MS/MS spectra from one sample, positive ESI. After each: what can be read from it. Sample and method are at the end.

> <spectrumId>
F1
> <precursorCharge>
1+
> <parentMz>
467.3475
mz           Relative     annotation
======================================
84.081       7            C5H10N+
102.091      100          C5H12NO+
123.117      4
128.106      5            C7H14NO+
166.159      5            C11H20N+
184.170      7            C11H22NO+
202.108      21           C9H16NO4+
209.815      3
385.270      66           C20H37N2O5+ (C6H10 lost)
386.274      12
388.732      3
400.491      4
407.870      3
467.349      32           precursor
Interpretation: The ion is C26H47N2O5+. Another ion of the same compound would help confirm this. RT = 1.7 min

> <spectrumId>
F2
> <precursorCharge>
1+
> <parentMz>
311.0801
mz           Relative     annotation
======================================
92.049       20           C6H6N+
108.044      35           C6H6NO+
154.061      3            C6H8N3O2+ (C6H7NO2S lost)
155.069      5
156.011      66           C6H6NO2S+ (C6H9N3O2 lost)
156.077      83           C6H10N3O2+ (C6H5NO2S lost)
157.015      4
157.081      5
173.058      3
218.023      12           C6H8N3O4S+ (C6H7N lost)
230.080      3
245.103      17           C12H13N4O2+ (H2O2S lost)
246.106      3
311.080      100          precursor
Interpretation: [M+H]+, C12H14N4O4S, COc1cc(NS(=O)(=O)c2ccc(N)cc2)nc(OC)n1, Sulfadimethoxine [level 2] The isomer Sulfadoxine (COc1ncnc(NS(=O)(=O)c2ccc(N)cc2)c1OC) fits about as well. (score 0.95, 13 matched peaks). RT = 2.5 min

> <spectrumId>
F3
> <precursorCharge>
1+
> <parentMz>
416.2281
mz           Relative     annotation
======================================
81.070       14           C6H9+
84.081       10           C5H10N+
99.044       6            C5H7O2+
102.091      10           C5H12NO+
115.039      9            C5H7O3+
123.117      46           C9H15+
145.050      12           C6H9O4+
159.065      27           C7H11O4+
176.092      6            C7H14NO4+
202.107      57           C9H16NO4+
203.111      6
216.123      100          C10H18NO4+
217.127      11
416.228      49           precursor
Interpretation: Ion C20H34NO8+, likely [M+H]+ of C20H33NO8; structure open. RT = 1.9 min

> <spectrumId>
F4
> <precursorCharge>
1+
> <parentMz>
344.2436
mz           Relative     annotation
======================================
81.070       8            C6H9+
84.081       6            C5H10N+
90.091       12           C4H12NO+
95.086       1
105.034      2
115.039      6            C5H7O3+
123.117      27           C9H15+
124.120      2
130.123      100          C7H16NO+
131.126      7
156.138      4
163.076      2
212.201      1
344.244      43           precursor
Interpretation: Ion C18H34NO5+, likely [M+H]+ of C18H33NO5; structure open. RT = 2.1 min

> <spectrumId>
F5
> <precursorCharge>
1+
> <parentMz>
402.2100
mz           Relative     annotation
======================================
58.066       100          C3H8N+
81.070       10           C6H9+
84.081       9            C5H10N+
99.924       4
123.117      35           C9H15+
140.143      27           C9H18N+
143.094      6
145.049      16           C6H9O4+
202.108      6            C9H16NO4+
273.155      4
302.195      6            C15H28NO5+ (C4H4O3 lost)
305.990      4
402.212      81           precursor
Interpretation: Ion C19H32NO8+, likely [M+H]+ of C19H31NO8; structure open. RT = 1.9 min.
Ranked candidates for C19H31NO8 [M+H]+: CC1(C)CC(OC(=O)CCC(=O)OCCOC(=O)CCC(=O)O)CC(C)(C)N1 (in silico): 14% | other: 86%

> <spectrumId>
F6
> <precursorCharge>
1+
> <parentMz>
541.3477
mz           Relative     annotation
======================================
58.066       33           C3H8N+
84.081       9            C5H10N+
87.989       4
123.117      19           C9H15+
140.143      48           C9H18N+
145.049      19           C6H9O4+
192.016      4
202.107      100          C9H16NO4+
284.184      7            C15H26NO4+
341.245      9            C18H33N2O4+
541.348      41           precursor
Interpretation: Ion C28H49N2O8+, likely [M+H]+ of C28H48N2O8; structure open. RT = 1.7 min.
Ranked candidates for C28H48N2O8 [M+H]+: CC1(C)CC(OC(=O)CCC(=O)OCCOC(=O)CCC(=O)OC2CC(C)(C)NC(C)(C)C2)CC(C)(C)N1 (in silico): 16% | other: 84%

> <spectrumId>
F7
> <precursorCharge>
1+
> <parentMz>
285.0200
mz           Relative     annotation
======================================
80.948       8
81.070       10           C6H9+
92.050       12           C6H6N+ (C4H4ClN3O2S lost)
95.085       3
99.044       4
108.044      29           C6H6NO+ (C4H4ClN3OS lost)
123.117      15
130.017      3
143.094      4
156.011      100          C6H6NO2S+ (C4H4ClN3 lost)
157.014      4
202.107      12
243.146      3
285.021      15           precursor
Interpretation: Ion C10H10ClN4O2S+, likely [M+H]+ of C10H9ClN4O2S; structure open. Likely class: Benzene and substituted derivatives. RT = 2.6 min.
Ranked candidates for C10H9ClN4O2S [M+H]+: Sulfachloropyridazine, Nc1ccc(S(=O)(=O)Nc2ccc(Cl)nn2)cc1: 36% | Sulfaclozine, Nc1ccc(S(=O)(=O)Nc2cncc(Cl)n2)cc1: 16% | other: 48%

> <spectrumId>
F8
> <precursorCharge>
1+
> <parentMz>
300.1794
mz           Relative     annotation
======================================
57.070       3
58.066       16           C3H8N+
69.070       4
81.070       12           C6H9+
86.060       75           C4H8NO+
87.064       3
100.076      6            C5H10NO+
112.076      11           C6H10NO+ (C9H16O4 lost)
115.039      4
123.117      100          C9H15+ (C6H11NO5 lost)
124.120      12
168.138      38           C10H18NO+ (C5H8O4 lost)
169.141      3
300.177      6            precursor
Interpretation: The ion is C15H26NO5+. RT = 2.9 min

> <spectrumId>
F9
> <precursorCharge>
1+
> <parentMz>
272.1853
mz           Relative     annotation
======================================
58.066       100          C3H8N+
59.069       3
67.054       1
81.070       8            C6H9+ (C8H17NO4 lost)
84.081       7            C5H10N+ (C9H16O4 lost)
95.086       1
115.039      6            C5H7O3+ (C9H19NO lost)
123.117      27           C9H15+ (C5H11NO4 lost)
124.120      3
133.050      2
140.143      10           C9H18N+ (C5H8O4 lost)
141.147      1
272.185      84           precursor
Interpretation: Ion C14H26NO4+, likely [M+H]+ of C14H25NO4; structure open. RT = 1.7 min.
Ranked candidates for C14H25NO4 [M+H]+: COC(=O)CCC(=O)OC1CC(C)(C)NC(C)(C)C1: 25% | CC1(C)CC(OC(=O)CCCC(=O)O)CC(C)(C)N1: 23% | CC(CC(=O)OC1CC(C)(C)NC(C)(C)C1)C(=O)O: 4% | other: 48%

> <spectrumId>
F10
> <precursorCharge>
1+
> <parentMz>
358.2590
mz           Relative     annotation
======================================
84.081       7            C5H10N+
85.065       7            C5H9O+
101.023      16           C4H5O3+
102.092      9            C5H12NO+
123.117      8            C9H15+
143.094      9
145.050      10           C6H9O4+
201.112      16           C10H17O4+ (C9H19NO lost)
216.124      7            C10H18NO4+ (C9H18O lost)
218.139      20           C10H20NO4+ (C9H16O lost)
250.154      7
258.170      95           C13H24NO4+ (C6H12O lost)
259.174      14
358.259      100          precursor
Interpretation: Ion C19H36NO5+, likely [M+H]+ of C19H35NO5; structure open. RT = 2.4 min.
Ranked candidates for C19H35NO5 [M+H]+: CCCCOC(=O)CCC(=O)OCCN1C(C)(C)CC(O)CC1(C)C (in silico): 20% | CC(C)COC(=O)CCC(=O)OCCN1C(C)(C)CC(O)CC1(C)C (in silico): 3% | other: 77%

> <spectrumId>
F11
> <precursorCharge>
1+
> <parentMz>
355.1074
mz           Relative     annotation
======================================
59.050       4            C3H7O+
168.077      7            C7H10N3O2+ (C7H9NO3S lost)
174.103      5            C10H12N3+ (C4H7NO5S lost)
186.066      3
200.081      6            C11H10N3O+ (C3H9NO4S lost)
229.073      5            C11H9N4O2+ (C3H10O3S lost)
243.088      16           C12H11N4O2+ (C2H8O3S lost)
244.095      24           C12H12N4O2+•
257.102      15           C13H13N4O2+ (CH6O3S lost)
259.119      93           C13H15N4O2+ (CH4O3S lost)
260.122      18
305.070      100          C13H13N4O3S+ (CH6O2 lost)
306.073      17
323.082      10           C13H15N4O4S+ (CH4O lost)
Interpretation: Ion C14H19N4O5S+, likely [M+H]+ of C14H18N4O5S; structure open. RT = 2.8 min

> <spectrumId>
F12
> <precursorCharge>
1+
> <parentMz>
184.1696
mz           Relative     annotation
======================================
57.070       6            C4H9+ (C7H13NO lost)
62.060       70           C2H8NO+ (C9H14 lost)
67.055       8            C5H7+ (C6H15NO lost)
81.070       55           C6H9+ (C5H13NO lost)
82.073       4
84.960       8
95.086       12           C7H11+ (C4H11NO lost)
113.964      14
123.081      4
123.117      100          C9H15+ (C2H7NO lost)
124.120      12
125.060      5
131.974      5
184.170      7            precursor
Interpretation: The ion is C11H22NO+. RT = 1.9 min

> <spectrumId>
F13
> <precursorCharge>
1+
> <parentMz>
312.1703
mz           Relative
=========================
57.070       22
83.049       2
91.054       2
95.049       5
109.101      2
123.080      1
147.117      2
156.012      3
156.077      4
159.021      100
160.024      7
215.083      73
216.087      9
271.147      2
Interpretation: Unassigned. RT = 3.2 min

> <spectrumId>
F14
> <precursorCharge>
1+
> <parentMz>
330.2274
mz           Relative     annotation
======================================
57.070       1
67.055       1
81.070       10           C6H9+
84.081       5            C5H10N+
90.091       14           C4H12NO+
95.085       1
123.117      33           C9H15+
124.120      3
130.123      100          C7H16NO+
131.126      8
156.139      4
212.201      2
230.139      2
330.227      62           precursor
Interpretation: Ion C17H32NO5+, likely [M+H]+ of C17H31NO5; structure open. RT = 1.8 min

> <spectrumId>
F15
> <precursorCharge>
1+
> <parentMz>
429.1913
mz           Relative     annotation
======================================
69.034       21           C4H5O+
80.948       3
83.049       3
85.028       3
90.977       13
101.849      3
107.086      3
119.086      100          C9H11+
120.089      6
129.055      5            C6H9O3+
133.065      54           C9H9O+
135.081      12           C9H11O+
147.065      10           C6H11O4+
262.302      3
Interpretation: The ion is C24H29O7+. RT = 3.3 min

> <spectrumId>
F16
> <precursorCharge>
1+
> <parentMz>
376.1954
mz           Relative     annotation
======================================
102.091      21           C5H12NO+
113.078      5
118.086      100          C5H12NO2+
123.117      36           C9H15+
130.872      5
144.102      7            C7H14NO2+
149.060      8            C9H9O2+
200.165      36           C11H22NO2+ (C6H8O6 lost)
273.192      5
Interpretation: Ion C17H30NO8+, likely [M+H]+ of C17H29NO8; structure open. RT = 1.7 min

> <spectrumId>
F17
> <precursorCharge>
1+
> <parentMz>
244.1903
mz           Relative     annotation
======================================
57.070       3
81.070       12           C6H9+ (C7H17NO3 lost)
83.086       9            C6H11+ (C7H15NO3 lost)
93.070       4            C7H9+ (C6H17NO3 lost)
95.086       14           C7H11+ (C6H15NO3 lost)
97.101       10           C7H13+ (C6H13NO3 lost)
107.086      10           C8H11+ (C5H15NO3 lost)
121.101      4            C9H13+ (C4H13NO3 lost)
125.096      10           C8H13O+ (C5H13NO2 lost)
163.148      18           C12H19+ (CH7NO3 lost)
180.174      32           C12H22N+ (CH2O2 + H2O lost)
208.169      3
226.180      100          C13H24NO2+ (H2O lost)
227.183      14
Interpretation: Ion C13H26NO3+, likely [M+H]+ of C13H25NO3; structure open. RT = 2.9 min.
Ranked candidates for C13H25NO3 [M+H]+: 13-amino-13-oxotridecanoic acid, NC(=O)CCCCCCCCCCCC(=O)O (in silico): 21% | other: 79%

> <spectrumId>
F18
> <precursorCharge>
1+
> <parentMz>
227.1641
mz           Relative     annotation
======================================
71.049       25           C4H7O+ (C9H16O2 lost)
90.977       27
99.044       16           C5H7O2+ (C8H16O lost)
99.081       25           C6H11O+ (C7H12O2 lost)
107.086      17           C8H11+ (C5H12O3 lost)
109.101      100          C8H13+ (C5H10O3 lost)
121.101      15           C9H13+ (C4H10O3 lost)
123.081      35           C8H11O+ (C5H12O2 lost)
127.112      31           C8H15O+ (C5H8O2 lost)
151.112      59           C10H15O+ (C3H8O2 lost)
158.082      24
169.123      16           C10H17O2+ (C3H6O lost)
191.143      16           C13H19O+ (2 H2O lost)
209.154      33           C13H21O2+ (H2O lost)
Interpretation: The ion is C13H23O3+. RT = 2.1 min

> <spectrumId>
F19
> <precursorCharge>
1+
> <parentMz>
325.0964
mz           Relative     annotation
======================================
92.050       19           C6H6N+
108.044      38           C6H6NO+
123.117      6            C9H15+
142.061      33           C5H8N3O2+ (C8H9NO2S lost)
156.011      88           C6H6NO2S+ (C7H11N3O2 lost)
157.014      7
169.085      4
170.092      48           C7H12N3O2+ (C6H5NO2S lost)
171.096      4
231.088      4            C11H11N4O2+ (C2H6O2S lost)
232.038      6            C7H10N3O4S+ (C6H7N lost)
259.117      6
297.064      27           C11H13N4O4S+ (C2H4 lost)
325.096      100          precursor
Interpretation: Ion C13H17N4O4S+, likely [M+H]+ of C13H16N4O4S; structure open. RT = 2.8 min.
Ranked candidates for C13H16N4O4S [M+H]+: CCOc1nc(NS(=O)(=O)c2ccc(N)cc2)cc(OC)n1 (in silico): 9% | CCOc1cc(NS(=O)(=O)c2ccc(N)cc2)nc(OC)n1 (in silico): 5% | CCOc1cc(OC)nc(NS(=O)(=O)c2ccc(N)cc2)n1 (in silico): 3% | other: 83%

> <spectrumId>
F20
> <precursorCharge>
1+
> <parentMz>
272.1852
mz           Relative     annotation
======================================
57.070       7            C4H9+
58.066       19           C3H8N+
67.055       13           C5H7+
80.948       14
81.070       21           C6H9+ (C8H17NO4 lost)
95.085       7            C7H11+ (C7H15NO4 lost)
100.039      40           C4H6NO2+ (C10H20O2 lost)
102.091      18           C5H12NO+ (C9H14O3 lost)
115.039      100          C5H7O3+ (C9H19NO lost)
123.117      70           C9H15+ (C5H11NO4 lost)
132.065      46           C5H10NO3+ (C9H16O lost)
172.097      13           C8H14NO3+ (C6H12O lost)
192.911      7
216.123      23           C10H18NO4+ (C4H8 lost)
Interpretation: Ion C14H26NO4+, likely [M+H]+ of C14H25NO4; structure open. RT = 2.6 min.
Ranked candidates for C14H25NO4 [M+H]+: COC(=O)CCC(=O)N1C(C)(C)CC(O)CC1(C)C (in silico): 18% | COC(=O)CCC(=O)OC1CC(C)(C)NC(C)(C)C1: 3% | other: 79%

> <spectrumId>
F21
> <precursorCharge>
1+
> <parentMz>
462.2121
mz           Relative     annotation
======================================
69.034       23           C4H5O+
83.049       8            C5H7O+
107.085      3
111.044      4
119.086      100          C9H11+
120.089      3
128.953      3
129.055      11           C6H9O3+
133.065      11           C9H9O+
135.081      15           C9H11O+
147.065      26           C6H11O4+
149.060      16           C9H9O2+
165.055      9            C9H9O3+
311.112      3
Interpretation: Ion C24H32NO8+, likely [M+NH4]+ of C24H28O8; structure open. RT = 3.0 min

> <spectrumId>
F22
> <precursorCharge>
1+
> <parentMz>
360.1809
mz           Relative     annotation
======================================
73.029       22           C3H5O2+
81.070       12           C6H9+
102.091      10
105.033      24           C7H5O+
116.107      97
123.117      35           C9H15+
129.018      18           C5H5O4+
129.091      11           C7H13O2+
149.060      11           C9H9O2+
159.066      22           C7H11O4+
163.075      52           C10H11O2+ (C10H15NO3 lost)
176.092      21           C7H14NO4+ (C13H12O lost)
216.123      100          C10H18NO4+ (C10H8O lost)
217.126      11
Interpretation: The ion is C20H26NO5+. RT = 1.6 min

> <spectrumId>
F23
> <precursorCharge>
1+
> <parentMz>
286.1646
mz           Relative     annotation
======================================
58.066       16           C3H8N+
69.070       3
81.070       13           C6H9+
86.060       67           C4H8NO+
87.063       3
95.086       4            C7H11+ (C7H13NO5 lost)
100.076      3
108.044      5            C6H6NO+ (C8H18O4 lost)
112.076      10           C6H10NO+ (C8H14O4 lost)
123.117      100          C9H15+ (C5H9NO5 lost)
124.120      11
156.011      11
168.139      26           C10H18NO+ (C4H6O4 lost)
286.164      13           precursor
Interpretation: Ion C14H24NO5+, likely [M+H]+ of C14H23NO5; structure open. RT = 2.4 min.
Ranked candidates for C14H23NO5 [M+H]+: CC1(C)CC(OC(=O)CCC(=O)O)CC(C)(C)N1C=O (in silico): 21% | other: 79%

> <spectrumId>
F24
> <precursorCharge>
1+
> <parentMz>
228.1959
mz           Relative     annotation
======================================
55.055       20           C4H7+ (C9H19NO2 lost)
67.055       32           C5H7+ (C8H19NO2 lost)
69.070       24           C5H9+ (C8H17NO2 lost)
81.070       40           C6H9+ (C7H17NO2 lost)
83.086       53           C6H11+ (C7H15NO2 lost)
90.977       76
95.086       100          C7H11+ (C6H15NO2 lost)
97.101       27           C7H13+ (C6H13NO2 lost)
109.101      75           C8H13+ (C5H13NO2 lost)
111.081      17           C7H11O+ (C6H15NO lost)
119.086      22           C9H11+ (C4H15NO2 lost)
133.101      22           C10H13+ (C3H13NO2 lost)
175.148      74           C13H19+ (2 H2O + NH3 lost)
193.159      32           C13H21O+ (H2O + NH3 lost)
Interpretation: The ion is C13H26NO2+. RT = 3.1 min

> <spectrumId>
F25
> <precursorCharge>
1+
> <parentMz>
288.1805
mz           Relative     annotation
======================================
58.066       7            C3H8N+
72.081       4
74.060       100          C3H8NO+
90.977       40
99.044       8            C5H7O2+ (C9H19NO3 lost)
100.076      13           C5H10NO+ (C9H16O4 lost)
108.045      10           C6H6NO+ (C8H20O4 lost)
123.116      10           C9H15+ (C5H11NO5 lost)
145.050      10           C6H9O4+ (C8H17NO lost)
156.011      21
156.139      16           C9H18NO+ (C5H8O4 lost)
189.075      7            C8H13O5+ (C6H13N lost)
220.935      15
288.180      55           precursor
Interpretation: Ion C14H26NO5+, likely [M+H]+ of C14H25NO5; structure open. RT = 2.0 min.
Ranked candidates for C14H25NO5 [M+H]+: COC(=O)CCC(=O)OC1CC(C)(C)N(O)C(C)(C)C1: 16% | CC1(C)CC(OC(=O)CCCC(=O)O)CC(C)(C)N1O (in silico): 11% | CC(CC(=O)O)C(=O)OC1CC(C)(C)N(O)C(C)(C)C1: 4% | other: 69%

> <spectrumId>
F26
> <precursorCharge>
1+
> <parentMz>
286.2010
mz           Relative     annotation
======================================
57.070       2
67.055       1
72.081       93           C4H10N+
73.084       2
81.070       6            C6H9+
95.086       2
98.096       6            C6H12N+ (C9H16O4 lost)
115.039      2
123.117      27           C9H15+ (C6H13NO4 lost)
154.159      2
156.012      2
165.846      2
222.898      2
286.201      100          precursor
Interpretation: The ion is C15H28NO4+. RT = 1.7 min

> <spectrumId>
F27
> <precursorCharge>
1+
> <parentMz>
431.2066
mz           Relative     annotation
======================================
80.948       4
90.977       13
107.086      21           C8H11+
108.089      2
119.086      100          C9H11+
120.089      5
133.065      3
133.085      2
135.081      38           C9H11O+
151.076      2
158.964      4
226.952      4
236.069      2
242.927      2
Interpretation: The ion is C24H31O7+. RT = 3.0 min

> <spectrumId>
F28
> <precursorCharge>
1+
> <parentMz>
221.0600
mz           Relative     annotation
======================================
107.060      1
108.068      3
159.079      1
169.063      1
170.071      1
185.082      13           C10H9N4+ (HCl lost)
186.090      40           C10H10N4+•
187.094      4
221.059      100          precursor
Interpretation: Ion C10H10ClN4+, likely [M+H]+ of C10H9ClN4; structure open. RT = 2.1 min.
Ranked candidates for C10H9ClN4 [M+H]+: 4-N-(6-chloropyridazin-3-yl)benzene-1,4-diamine, Nc1ccc(Nc2ccc(Cl)nn2)cc1: 25% | 4-N-(5-chloropyrimidin-2-yl)benzene-1,4-diamine, Nc1ccc(Nc2ncc(Cl)cn2)cc1: 4% | Nc1ccc(Nc2nccc(Cl)n2)cc1 (in silico): 3% | other: 68%

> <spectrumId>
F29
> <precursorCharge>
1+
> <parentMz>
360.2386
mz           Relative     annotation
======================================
62.061       15           C2H8NO+
81.070       8            C6H9+
84.081       7            C5H10N+
99.044       6            C5H7O2+
102.091      94           C5H12NO+
103.095      5
106.086      9            C4H12NO2+
115.039      5            C5H7O3+
123.117      26           C9H15+
146.118      67           C7H16NO2+
147.121      4
159.065      32           C7H11O4+
163.076      10           C10H11O2+ (C8H23NO4 lost)
360.239      100          precursor
Interpretation: Ion C18H34NO6+, likely [M+H]+ of C18H33NO6; structure open. RT = 1.8 min.
Ranked candidates for C18H33NO6 [M+H]+: COC(=O)CCC(=O)OC1CC(C)(C)N(OCC(C)(C)O)C(C)(C)C1: 4% | CC(C)(O)CON1C(C)(C)CC(OC(=O)CCCC(=O)O)CC1(C)C: 3% | CC1(C)CC(O)CC(C)(C)N1CCOCCOC(=O)CCCC(=O)O (in silico): 3% | other: 90%

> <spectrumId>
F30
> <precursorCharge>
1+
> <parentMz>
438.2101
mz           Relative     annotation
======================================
84.081       100          C5H10N+
110.097      4            C7H12N+
123.117      26           C9H15+
150.089      4            C7H13NNaO+
166.159      51           C11H20N+
284.186      21           C15H26NO4+ (C5H7NaO4 lost)
290.168      3
298.201      100
299.205      13
306.166      26           C15H25NNaO4+ (C5H8O4 lost)
338.193      27           C16H29NNaO5+ (C4H4O3 lost)
339.198      4
343.420      4
438.210      25           precursor
Interpretation: Ion C20H33NNaO8+, likely [M+Na]+ of C20H33NO8; structure open. RT = 1.9 min

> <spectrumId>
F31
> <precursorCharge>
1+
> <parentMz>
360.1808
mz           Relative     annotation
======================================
78.958       3
102.092      4
102.874      3
105.033      42           C7H5O+
115.040      3
129.018      32           C5H5O4+
163.075      100          C10H11O2+ (C10H15NO3 lost)
164.079      8
185.081      19           C9H13O4+ (C11H13NO lost)
213.120      3
280.086      4
311.763      4
Interpretation: Ion C20H26NO5+, likely [M+NH4]+ of C20H22O5; structure open. RT = 2.7 min.
Ranked candidates for C20H22O5 [M+NH4]+: Di(propylene glycol) dibenzoate, CC(COCC(C)OC(=O)c1ccccc1)OC(=O)c1ccccc1: 30% | 2-(2-benzoyloxypropoxy)propyl benzoate, CC(COC(=O)c1ccccc1)OCC(C)OC(=O)c1ccccc1: 14% | 3-(3-benzoyloxypropoxy)propyl benzoate, O=C(OCCCOCCCOC(=O)c1ccccc1)c1ccccc1: 8% | 2-(1-benzoyloxypropan-2-yloxy)propyl benzoate, CC(COC(=O)c1ccccc1)OC(C)COC(=O)c1ccccc1: 7% | other: 41%

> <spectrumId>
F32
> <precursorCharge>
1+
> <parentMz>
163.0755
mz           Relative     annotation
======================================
80.945       3
84.960       3
105.034      100          C7H5O+ (C3H6O lost)
106.037      8
113.964      2
116.071      2
116.966      6
139.982      17
140.030      1
163.075      29           precursor
Interpretation: The ion is C10H11O2+. Possibly formed in the source. RT = 3.0 min

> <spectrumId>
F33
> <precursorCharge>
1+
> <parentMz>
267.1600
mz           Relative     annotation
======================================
59.050       18           C3H7O+
71.049       6            C4H7O+ (C11H16O3 lost)
73.029       5            C3H5O2+ (C12H18O2 lost)
99.044       17           C5H7O2+ (C10H16O2 lost)
102.091      8
109.065      6            C7H9O+ (C8H14O3 lost)
147.117      6            C11H15+ (C4H8O4 lost)
184.133      6
207.138      6            C13H19O2+ (C2H4O2 lost)
209.117      21           C12H17O3+ (C3H6O lost)
220.908      7
245.309      6
249.149      17           C15H21O3+ (H2O lost)
267.157      100          precursor
Interpretation: The ion is C15H23O4+. RT = 1.7 min.
Ranked candidates for C15H22O4 [M+H]+: CC1=COC2OC3(C)CCC4C(C)CCC1C24OO3: 20% | Deoxyartemisinin, CC1CCC2C(C)C(=O)OC3OC4(C)CCC1C32O4: 8% | other: 72%

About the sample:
Instrument: Q Exactive
Study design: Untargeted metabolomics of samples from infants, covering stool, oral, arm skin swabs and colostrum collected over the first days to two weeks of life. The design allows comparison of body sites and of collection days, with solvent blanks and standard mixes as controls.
Run type: blank
Method: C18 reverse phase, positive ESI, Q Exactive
Keywords: SEED, untargeted metabolomics, fecal
